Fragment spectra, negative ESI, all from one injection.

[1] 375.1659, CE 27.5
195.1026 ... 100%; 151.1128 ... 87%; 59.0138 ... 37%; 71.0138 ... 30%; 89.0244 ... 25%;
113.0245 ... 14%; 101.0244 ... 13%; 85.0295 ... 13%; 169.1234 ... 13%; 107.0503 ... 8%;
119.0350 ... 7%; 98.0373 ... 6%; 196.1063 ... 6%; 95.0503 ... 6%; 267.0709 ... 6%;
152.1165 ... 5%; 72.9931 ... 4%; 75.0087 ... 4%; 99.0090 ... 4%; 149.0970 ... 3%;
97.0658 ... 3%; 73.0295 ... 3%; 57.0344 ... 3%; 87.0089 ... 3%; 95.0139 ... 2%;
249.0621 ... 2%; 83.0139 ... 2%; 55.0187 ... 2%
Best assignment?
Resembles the [M-H]- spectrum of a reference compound (CC(CCC1C(C(=O)O)=CC(=O)CC1(C)C)OC1OC(CO)C(O)C(O)C1O, m/z 401.1817); the precursor differs by -C2H2. That gives C17H28O9 ([M-H]-). The formula is firmer than the structure.
Assigned peaks: 55.0187 C3H3O-; 57.0344 C3H5O-; 59.0138 C2H3O2-; 71.0138 C3H3O2-; 72.9931 C2HO3-; 73.0295 C3H5O2-; 75.0087 C2H3O3-; 83.0139 C4H3O2-; 85.0295 C4H5O2-; 87.0089 C3H3O3-; 89.0244 C3H5O3-; 95.0139 C5H3O2-; 97.0658 C6H9O-; 99.0090 C4H3O3-; 101.0244 C4H5O3-; 107.0503 C7H7O-; 113.0245 C5H5O3-; 119.0350 C4H7O4-; 151.1128 C10H15O-; 169.1234 C10H17O2-; 195.1026 C11H15O3- (loss of C6H12O6)

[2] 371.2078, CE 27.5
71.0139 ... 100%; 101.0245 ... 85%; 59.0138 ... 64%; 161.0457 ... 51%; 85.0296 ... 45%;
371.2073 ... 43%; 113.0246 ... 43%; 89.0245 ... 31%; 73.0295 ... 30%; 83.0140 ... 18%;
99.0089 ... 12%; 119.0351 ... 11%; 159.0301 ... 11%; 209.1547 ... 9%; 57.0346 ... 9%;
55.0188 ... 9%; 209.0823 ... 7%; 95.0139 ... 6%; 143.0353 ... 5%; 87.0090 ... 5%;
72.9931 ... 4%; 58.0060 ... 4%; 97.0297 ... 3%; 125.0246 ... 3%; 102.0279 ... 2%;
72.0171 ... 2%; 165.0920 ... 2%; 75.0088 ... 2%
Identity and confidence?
Likely formula C19H32O7 ([M-H]-, ion C19H31O7-). (p = 0.99).
Assigned peaks: 55.0188 C3H3O-; 57.0346 C3H5O-; 59.0138 C2H3O2-; 71.0139 C3H3O2-; 72.9931 C2HO3-; 73.0295 C3H5O2-; 83.0140 C4H3O2-; 85.0296 C4H5O2-; 87.0090 C3H3O3-; 89.0245 C3H5O3-; 95.0139 C5H3O2-; 99.0089 C4H3O3-; 101.0245 C4H5O3-; 113.0246 C5H5O3-; 119.0351 C4H7O4-; 143.0353 C6H7O4-; 159.0301 C6H7O5-; 161.0457 C6H9O5-; 209.0823 C11H13O4- (loss of C8H18O3); 209.1547 C13H21O2- (loss of C6H10O5); 371.2073 precursor

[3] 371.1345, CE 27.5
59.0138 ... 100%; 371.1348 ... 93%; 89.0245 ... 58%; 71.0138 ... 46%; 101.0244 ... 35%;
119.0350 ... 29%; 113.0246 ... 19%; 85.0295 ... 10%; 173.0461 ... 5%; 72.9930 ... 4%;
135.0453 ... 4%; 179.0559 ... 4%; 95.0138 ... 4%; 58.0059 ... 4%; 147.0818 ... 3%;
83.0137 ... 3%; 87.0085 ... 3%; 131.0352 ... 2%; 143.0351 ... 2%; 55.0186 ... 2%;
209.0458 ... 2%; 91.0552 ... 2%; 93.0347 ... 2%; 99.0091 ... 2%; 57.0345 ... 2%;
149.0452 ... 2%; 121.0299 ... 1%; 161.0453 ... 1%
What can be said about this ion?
Likely formula C17H24O9 ([M-H]-, ion C17H23O9-). (p = 0.99).
Assigned peaks: 59.0138 C2H3O2-; 71.0138 C3H3O2-; 72.9930 C2HO3-; 85.0295 C4H5O2-; 89.0245 C3H5O3-; 101.0244 C4H5O3-; 113.0246 C5H5O3-; 119.0350 C4H7O4-; 135.0453 C8H7O2-; 173.0461 C7H9O5- (loss of C10H14O4); 371.1348 precursor

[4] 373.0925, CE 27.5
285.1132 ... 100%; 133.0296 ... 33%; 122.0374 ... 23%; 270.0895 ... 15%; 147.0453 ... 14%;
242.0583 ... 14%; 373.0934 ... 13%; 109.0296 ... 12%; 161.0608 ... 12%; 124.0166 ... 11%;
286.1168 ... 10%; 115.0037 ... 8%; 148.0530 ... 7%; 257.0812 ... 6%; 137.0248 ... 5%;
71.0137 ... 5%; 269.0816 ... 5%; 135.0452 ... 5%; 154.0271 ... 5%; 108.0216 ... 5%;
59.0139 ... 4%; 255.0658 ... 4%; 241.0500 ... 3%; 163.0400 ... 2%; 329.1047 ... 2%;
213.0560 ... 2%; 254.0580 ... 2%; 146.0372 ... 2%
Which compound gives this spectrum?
Likely formula C19H18O8 ([M-H]-, ion C19H17O8-). (p = 1.00).
Possible structures for C19H18O8 [M-H]- (probability): COc1cc(C2C(C(=O)O)C(C(=O)O)C2c2ccc(O)c(O)c2)ccc1O (in silico) (0.12); COc1cc(C2CC3(C(=O)O)CC(C=CC(=O)O)=CC(O)=C3O2)ccc1O (0.04); other (0.84)
Assigned peaks: 71.0137 C3H3O2-; 109.0296 C6H5O2-; 115.0037 C4H3O4-; 122.0374 C7H6O2-•; 124.0166 C6H4O3-•; 133.0296 C8H5O2-; 135.0452 C8H7O2-; 137.0248 C7H5O3-; 147.0453 C9H7O2-; 161.0608 C10H9O2-; 242.0583 C14H10O4-•; 269.0816 C16H13O4- (loss of C3H4O4); 270.0895 C16H14O4-•; 285.1132 C17H17O4- (loss of C2O4); 373.0934 precursor

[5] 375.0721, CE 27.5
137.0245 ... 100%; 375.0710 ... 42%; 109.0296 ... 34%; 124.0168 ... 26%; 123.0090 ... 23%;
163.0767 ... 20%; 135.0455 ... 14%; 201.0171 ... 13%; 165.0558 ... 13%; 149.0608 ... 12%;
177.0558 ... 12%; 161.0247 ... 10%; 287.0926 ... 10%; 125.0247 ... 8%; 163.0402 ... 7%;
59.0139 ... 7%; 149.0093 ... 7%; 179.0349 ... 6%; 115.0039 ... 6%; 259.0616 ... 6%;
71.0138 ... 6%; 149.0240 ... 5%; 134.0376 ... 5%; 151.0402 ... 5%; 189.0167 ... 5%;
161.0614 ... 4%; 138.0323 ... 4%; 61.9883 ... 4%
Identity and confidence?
Likely formula C18H16O9 ([M-H]-, ion C18H15O9-). (p = 0.99).
Assigned peaks: 59.0139 C2H3O2-; 71.0138 C3H3O2-; 109.0296 C6H5O2-; 115.0039 C4H3O4-; 124.0168 C6H4O3-•; 125.0247 C6H5O3-; 135.0455 C8H7O2-; 137.0245 C7H5O3-; 149.0093 C4H5O6-; 149.0240 C8H5O3-; 149.0608 C9H9O2-; 151.0402 C8H7O3-; 161.0247 C9H5O3-; 161.0614 C10H9O2-; 163.0402 C9H7O3-; 163.0767 C10H11O2-; 165.0558 C9H9O3-; 177.0558 C10H9O3- (loss of C8H6O6); 179.0349 C9H7O4- (loss of C9H8O5); 259.0616 C14H11O5- (loss of C4H4O4); 287.0926 C16H15O5- (loss of C2O4); 375.0710 precursor

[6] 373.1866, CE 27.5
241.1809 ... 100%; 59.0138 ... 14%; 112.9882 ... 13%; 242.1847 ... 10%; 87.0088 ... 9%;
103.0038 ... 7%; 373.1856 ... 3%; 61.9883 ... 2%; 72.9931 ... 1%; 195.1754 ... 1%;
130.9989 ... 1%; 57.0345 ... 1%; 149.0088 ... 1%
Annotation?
Composition C18H29O8-; not identified further. (p = 0.99).
Assigned peaks: 59.0138 C2H3O2-; 87.0088 C3H3O3-; 103.0038 C3H3O4-; 112.9882 C4HO4-; 241.1809 C14H25O3- (loss of C4H4O5); 373.1856 precursor

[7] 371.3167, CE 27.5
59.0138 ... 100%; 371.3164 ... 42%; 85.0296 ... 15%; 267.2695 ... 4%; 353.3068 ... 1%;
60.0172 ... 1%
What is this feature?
Likely formula C22H44O4 ([M-H]-, ion C22H43O4-). (p = 0.89).
Assigned peaks: 59.0138 C2H3O2-; 85.0296 C4H5O2-; 267.2695 C18H35O- (loss of C4H8O3); 371.3164 precursor

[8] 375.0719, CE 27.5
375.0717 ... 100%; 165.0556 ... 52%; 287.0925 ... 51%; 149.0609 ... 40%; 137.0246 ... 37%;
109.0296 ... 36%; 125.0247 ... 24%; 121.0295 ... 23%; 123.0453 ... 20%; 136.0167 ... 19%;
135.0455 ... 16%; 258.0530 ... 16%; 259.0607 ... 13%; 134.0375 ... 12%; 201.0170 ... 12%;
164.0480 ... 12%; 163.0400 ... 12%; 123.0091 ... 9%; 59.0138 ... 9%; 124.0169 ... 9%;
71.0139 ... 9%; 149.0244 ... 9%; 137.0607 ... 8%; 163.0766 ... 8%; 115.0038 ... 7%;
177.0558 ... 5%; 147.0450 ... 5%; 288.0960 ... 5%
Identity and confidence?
Likely formula C18H16O9 ([M-H]-, ion C18H15O9-). (p = 0.99).
Assigned peaks: 59.0138 C2H3O2-; 71.0139 C3H3O2-; 109.0296 C6H5O2-; 115.0038 C4H3O4-; 121.0295 C7H5O2-; 123.0453 C7H7O2-; 124.0169 C6H4O3-•; 125.0247 C6H5O3-; 134.0375 C8H6O2-•; 135.0455 C8H7O2-; 136.0167 C7H4O3-•; 137.0246 C7H5O3-; 137.0607 C8H9O2-; 147.0450 C9H7O2-; 149.0244 C8H5O3-; 149.0609 C9H9O2-; 163.0400 C9H7O3-; 163.0766 C10H11O2-; 164.0480 C9H8O3-•; 165.0556 C9H9O3-; 177.0558 C10H9O3- (loss of C8H6O6); 258.0530 C14H10O5-•; 259.0607 C14H11O5- (loss of C4H4O4); 287.0925 C16H15O5- (loss of C2O4); 375.0717 precursor

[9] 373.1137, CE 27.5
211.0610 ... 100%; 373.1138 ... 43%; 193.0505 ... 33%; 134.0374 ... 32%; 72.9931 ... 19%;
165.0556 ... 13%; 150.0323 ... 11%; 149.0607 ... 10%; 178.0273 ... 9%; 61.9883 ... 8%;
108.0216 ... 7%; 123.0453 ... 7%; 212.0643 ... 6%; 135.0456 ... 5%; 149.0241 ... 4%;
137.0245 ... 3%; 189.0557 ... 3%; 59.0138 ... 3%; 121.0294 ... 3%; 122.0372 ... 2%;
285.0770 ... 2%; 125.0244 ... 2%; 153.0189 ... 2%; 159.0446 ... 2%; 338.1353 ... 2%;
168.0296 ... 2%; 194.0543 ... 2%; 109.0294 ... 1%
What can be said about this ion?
Likely formula C16H22O10 ([M-H]-, ion C16H21O10-). (p = 0.97).
Assigned peaks: 72.9931 C2HO3-; 123.0453 C7H7O2-; 134.0374 C8H6O2-•; 135.0456 C8H7O2-; 149.0607 C9H9O2-; 150.0323 C8H6O3-•; 165.0556 C9H9O3-; 193.0505 C10H9O4- (loss of C6H12O6); 211.0610 C10H11O5- (loss of C6H10O5); 373.1138 precursor

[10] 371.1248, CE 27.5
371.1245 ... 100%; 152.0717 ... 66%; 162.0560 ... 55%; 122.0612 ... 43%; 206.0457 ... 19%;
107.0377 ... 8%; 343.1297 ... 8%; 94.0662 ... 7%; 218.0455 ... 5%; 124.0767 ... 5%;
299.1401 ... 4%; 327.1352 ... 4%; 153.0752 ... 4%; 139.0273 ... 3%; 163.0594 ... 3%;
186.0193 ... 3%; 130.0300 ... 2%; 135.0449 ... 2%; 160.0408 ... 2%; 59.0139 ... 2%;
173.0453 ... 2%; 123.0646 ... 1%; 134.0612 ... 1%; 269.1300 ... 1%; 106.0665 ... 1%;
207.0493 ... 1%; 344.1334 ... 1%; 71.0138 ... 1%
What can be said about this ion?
Likely formula C19H20N2O6 ([M-H]-, ion C19H19N2O6-). (p = 0.98).
Assigned peaks: 94.0662 C6H8N-; 107.0377 C6H5NO-•; 122.0612 C7H8NO-; 124.0767 C7H10NO-; 152.0717 C8H10NO2-; 162.0560 C9H8NO2-; 206.0457 C10H8NO4- (loss of C9H11NO2); 218.0455 C11H8NO4- (loss of C8H11NO2); 299.1401 C17H19N2O3- (loss of C2O3); 327.1352 C18H19N2O4- (loss of CO2); 343.1297 C18H19N2O5- (loss of CO); 371.1245 precursor

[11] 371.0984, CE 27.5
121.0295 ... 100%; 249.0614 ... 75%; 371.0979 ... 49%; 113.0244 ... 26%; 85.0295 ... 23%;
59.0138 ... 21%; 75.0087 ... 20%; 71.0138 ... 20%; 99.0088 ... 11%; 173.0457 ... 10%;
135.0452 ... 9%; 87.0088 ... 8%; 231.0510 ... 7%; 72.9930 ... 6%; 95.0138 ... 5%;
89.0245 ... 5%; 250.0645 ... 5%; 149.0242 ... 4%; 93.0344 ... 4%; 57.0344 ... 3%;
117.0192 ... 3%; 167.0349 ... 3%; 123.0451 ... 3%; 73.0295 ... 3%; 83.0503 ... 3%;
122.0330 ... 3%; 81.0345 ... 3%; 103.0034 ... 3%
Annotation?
6-(3-benzoyloxy-2-hydroxypropoxy)-3,4,5-trihydroxyoxane-2-carboxylic acid, C16H20O10, [M-H]-, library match (level 2). SMILES O=C(OCC(O)COC1OC(C(=O)O)C(O)C(O)C1O)c1ccccc1 Isomers are not excluded.
Assigned peaks: 57.0344 C3H5O-; 59.0138 C2H3O2-; 71.0138 C3H3O2-; 72.9930 C2HO3-; 73.0295 C3H5O2-; 75.0087 C2H3O3-; 81.0345 C5H5O-; 85.0295 C4H5O2-; 87.0088 C3H3O3-; 89.0245 C3H5O3-; 93.0344 C6H5O-; 95.0138 C5H3O2-; 99.0088 C4H3O3-; 103.0034 C3H3O4-; 113.0244 C5H5O3-; 117.0192 C4H5O4-; 121.0295 C7H5O2-; 231.0510 C9H11O7- (loss of C7H8O3); 249.0614 C9H13O8- (loss of C7H6O2); 371.0979 precursor

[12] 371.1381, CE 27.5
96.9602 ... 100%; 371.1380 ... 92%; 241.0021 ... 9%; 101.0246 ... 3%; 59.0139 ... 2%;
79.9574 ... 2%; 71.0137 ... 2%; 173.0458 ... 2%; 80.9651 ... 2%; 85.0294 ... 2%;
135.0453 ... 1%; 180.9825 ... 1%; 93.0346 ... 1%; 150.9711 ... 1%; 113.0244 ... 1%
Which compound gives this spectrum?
Composition C14H27O9S-; not identified further. (p = 0.99).
Assigned peaks: 96.9602 HO4S-; 241.0021 C6H9O8S- (loss of C8H18O); 371.1380 precursor

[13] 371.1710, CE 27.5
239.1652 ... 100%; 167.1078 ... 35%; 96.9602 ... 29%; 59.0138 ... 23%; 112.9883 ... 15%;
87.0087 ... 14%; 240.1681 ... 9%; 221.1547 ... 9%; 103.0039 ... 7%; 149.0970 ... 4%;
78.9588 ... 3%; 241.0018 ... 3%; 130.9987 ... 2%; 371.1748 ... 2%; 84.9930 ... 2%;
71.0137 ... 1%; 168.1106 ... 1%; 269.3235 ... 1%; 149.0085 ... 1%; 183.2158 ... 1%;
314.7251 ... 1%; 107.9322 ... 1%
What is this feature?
Composition C18H27O8-; not identified further. (p = 0.99).
Assigned peaks: 59.0138 C2H3O2-; 87.0087 C3H3O3-; 103.0039 C3H3O4-; 112.9883 C4HO4-; 167.1078 C10H15O2-; 221.1547 C14H21O2- (loss of C4H6O6); 239.1652 C14H23O3- (loss of C4H4O5); 371.1748 precursor

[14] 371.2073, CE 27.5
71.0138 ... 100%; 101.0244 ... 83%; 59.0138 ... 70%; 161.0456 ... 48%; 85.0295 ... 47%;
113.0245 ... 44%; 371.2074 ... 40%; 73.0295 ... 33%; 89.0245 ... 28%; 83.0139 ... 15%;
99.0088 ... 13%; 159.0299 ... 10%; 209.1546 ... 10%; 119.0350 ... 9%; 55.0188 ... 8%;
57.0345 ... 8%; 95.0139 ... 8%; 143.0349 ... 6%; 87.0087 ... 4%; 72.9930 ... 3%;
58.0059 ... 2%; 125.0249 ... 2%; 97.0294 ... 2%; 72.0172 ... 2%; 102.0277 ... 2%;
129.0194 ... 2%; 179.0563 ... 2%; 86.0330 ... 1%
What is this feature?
Likely formula C19H32O7 ([M-H]-, ion C19H31O7-). (p = 0.99).
Assigned peaks: 55.0188 C3H3O-; 57.0345 C3H5O-; 59.0138 C2H3O2-; 71.0138 C3H3O2-; 73.0295 C3H5O2-; 83.0139 C4H3O2-; 85.0295 C4H5O2-; 87.0087 C3H3O3-; 89.0245 C3H5O3-; 95.0139 C5H3O2-; 99.0088 C4H3O3-; 101.0244 C4H5O3-; 113.0245 C5H5O3-; 119.0350 C4H7O4-; 143.0349 C6H7O4-; 159.0299 C6H7O5-; 161.0456 C6H9O5-; 209.1546 C13H21O2- (loss of C6H10O5); 371.2074 precursor

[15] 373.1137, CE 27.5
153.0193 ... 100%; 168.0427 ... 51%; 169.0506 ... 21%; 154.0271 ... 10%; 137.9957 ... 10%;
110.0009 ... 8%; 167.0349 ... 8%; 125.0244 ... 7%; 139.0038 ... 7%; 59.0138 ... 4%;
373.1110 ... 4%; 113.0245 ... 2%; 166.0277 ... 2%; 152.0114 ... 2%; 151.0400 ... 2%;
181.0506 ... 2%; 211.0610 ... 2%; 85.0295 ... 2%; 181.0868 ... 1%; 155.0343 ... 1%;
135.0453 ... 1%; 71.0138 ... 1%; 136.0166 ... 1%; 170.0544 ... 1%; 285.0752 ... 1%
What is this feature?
Likely formula C16H22O10 ([M-H]-, ion C16H21O10-). Likely class: Organooxygen compounds. (p = 0.99).
Assigned peaks: 125.0244 C6H5O3-; 153.0193 C7H5O4-; 154.0271 C7H6O4-•; 167.0349 C8H7O4-; 168.0427 C8H8O4-•; 169.0506 C8H9O4-; 373.1110 precursor

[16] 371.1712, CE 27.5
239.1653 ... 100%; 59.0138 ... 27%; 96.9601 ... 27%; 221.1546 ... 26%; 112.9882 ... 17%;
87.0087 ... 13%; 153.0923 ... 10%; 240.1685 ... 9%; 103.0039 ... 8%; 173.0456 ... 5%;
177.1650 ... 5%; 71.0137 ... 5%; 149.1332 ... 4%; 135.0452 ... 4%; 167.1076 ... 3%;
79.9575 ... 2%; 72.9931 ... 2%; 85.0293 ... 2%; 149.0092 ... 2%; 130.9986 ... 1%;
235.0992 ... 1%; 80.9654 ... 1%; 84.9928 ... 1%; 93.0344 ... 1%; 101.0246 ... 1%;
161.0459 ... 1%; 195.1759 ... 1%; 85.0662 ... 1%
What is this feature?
Likely formula C18H28O8 ([M-H]-, ion C18H27O8-). (p = 0.98).
Assigned peaks: 59.0138 C2H3O2-; 71.0137 C3H3O2-; 87.0087 C3H3O3-; 103.0039 C3H3O4-; 112.9882 C4HO4-; 153.0923 C9H13O2-; 173.0456 C7H9O5- (loss of C11H18O3); 177.1650 C13H21- (loss of C5H6O8); 221.1546 C14H21O2- (loss of C4H6O6); 239.1653 C14H23O3- (loss of C4H4O5)

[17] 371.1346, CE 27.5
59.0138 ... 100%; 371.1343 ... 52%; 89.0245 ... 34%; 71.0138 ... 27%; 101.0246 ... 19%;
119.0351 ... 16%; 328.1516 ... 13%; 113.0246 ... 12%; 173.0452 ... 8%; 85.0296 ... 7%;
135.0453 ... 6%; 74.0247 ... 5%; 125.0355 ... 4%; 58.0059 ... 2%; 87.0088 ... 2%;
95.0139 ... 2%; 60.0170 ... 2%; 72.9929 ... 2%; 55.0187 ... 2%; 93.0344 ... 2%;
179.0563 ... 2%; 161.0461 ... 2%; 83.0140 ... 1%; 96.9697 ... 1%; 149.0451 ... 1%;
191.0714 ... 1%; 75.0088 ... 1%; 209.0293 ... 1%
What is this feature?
Likely formula C17H24O9 ([M-H]-, ion C17H23O9-). (p = 0.98).
Assigned peaks: 59.0138 C2H3O2-; 71.0138 C3H3O2-; 85.0296 C4H5O2-; 89.0245 C3H5O3-; 101.0246 C4H5O3-; 113.0246 C5H5O3-; 119.0351 C4H7O4-; 135.0453 C8H7O2-; 173.0452 C7H9O5- (loss of C10H14O4); 371.1343 precursor

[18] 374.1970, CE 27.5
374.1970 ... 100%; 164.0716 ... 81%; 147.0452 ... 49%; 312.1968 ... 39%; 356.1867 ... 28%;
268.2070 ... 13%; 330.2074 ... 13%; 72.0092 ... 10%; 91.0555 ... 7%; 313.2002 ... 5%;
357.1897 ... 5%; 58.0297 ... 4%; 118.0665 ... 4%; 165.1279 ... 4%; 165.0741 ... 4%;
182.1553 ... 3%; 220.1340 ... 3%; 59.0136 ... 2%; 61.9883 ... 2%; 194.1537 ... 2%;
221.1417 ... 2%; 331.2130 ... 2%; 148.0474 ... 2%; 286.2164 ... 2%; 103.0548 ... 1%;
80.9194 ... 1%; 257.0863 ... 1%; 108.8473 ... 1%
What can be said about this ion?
Likely formula C21H29NO5 ([M-H]-, ion C21H28NO5-). Likely class: Carboxylic acids and derivatives. (p = 0.99).
Assigned peaks: 58.0297 C2H4NO-; 72.0092 C2H2NO2-; 91.0555 C7H7-; 118.0665 C8H8N-; 147.0452 C9H7O2-; 164.0716 C9H10NO2-; 165.1279 C11H17O-; 182.1553 C11H20NO- (loss of C10H8O4); 268.2070 C19H26N- (loss of C2H2O5); 312.1968 C20H26NO2- (loss of CH2O3); 330.2074 C20H28NO3- (loss of CO2); 356.1867 C21H26NO4- (loss of H2O); 374.1970 precursor

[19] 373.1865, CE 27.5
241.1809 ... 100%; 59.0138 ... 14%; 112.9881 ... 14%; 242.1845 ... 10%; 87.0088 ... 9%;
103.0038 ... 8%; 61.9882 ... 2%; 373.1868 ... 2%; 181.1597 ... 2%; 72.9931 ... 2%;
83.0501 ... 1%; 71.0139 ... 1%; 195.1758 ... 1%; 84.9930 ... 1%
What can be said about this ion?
Composition C18H29O8-; not identified further. (p = 0.99).
Assigned peaks: 59.0138 C2H3O2-; 87.0088 C3H3O3-; 103.0038 C3H3O4-; 112.9881 C4HO4-; 241.1809 C14H25O3- (loss of C4H4O5); 373.1868 precursor

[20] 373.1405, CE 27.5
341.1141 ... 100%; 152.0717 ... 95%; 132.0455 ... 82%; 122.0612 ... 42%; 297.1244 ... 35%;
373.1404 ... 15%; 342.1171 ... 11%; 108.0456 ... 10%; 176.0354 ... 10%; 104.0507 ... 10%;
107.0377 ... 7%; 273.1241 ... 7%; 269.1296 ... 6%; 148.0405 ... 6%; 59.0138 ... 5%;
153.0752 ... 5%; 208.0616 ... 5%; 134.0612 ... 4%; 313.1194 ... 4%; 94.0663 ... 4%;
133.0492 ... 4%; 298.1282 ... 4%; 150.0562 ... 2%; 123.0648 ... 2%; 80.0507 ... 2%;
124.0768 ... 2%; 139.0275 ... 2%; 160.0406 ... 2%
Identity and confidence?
Likely formula C19H22N2O6 ([M-H]-, ion C19H21N2O6-). (p = 0.90).
Assigned peaks: 59.0138 C2H3O2-; 104.0507 C7H6N-; 108.0456 C6H6NO-; 122.0612 C7H8NO-; 132.0455 C8H6NO-; 134.0612 C8H8NO-; 148.0405 C8H6NO2-; 152.0717 C8H10NO2-; 176.0354 C9H6NO3- (loss of C10H15NO3); 208.0616 C10H10NO4- (loss of C9H11NO2); 269.1296 C16H17N2O2- (loss of C3H4O4); 273.1241 C15H17N2O3- (loss of C4H4O3); 297.1244 C17H17N2O3- (loss of C2H4O3); 313.1194 C17H17N2O4- (loss of C2H4O2); 341.1141 C18H17N2O5- (loss of CH4O); 373.1404 precursor

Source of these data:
Source given for the study: Tamarindus indica
Mass spectrometer: Q Exactive
Title: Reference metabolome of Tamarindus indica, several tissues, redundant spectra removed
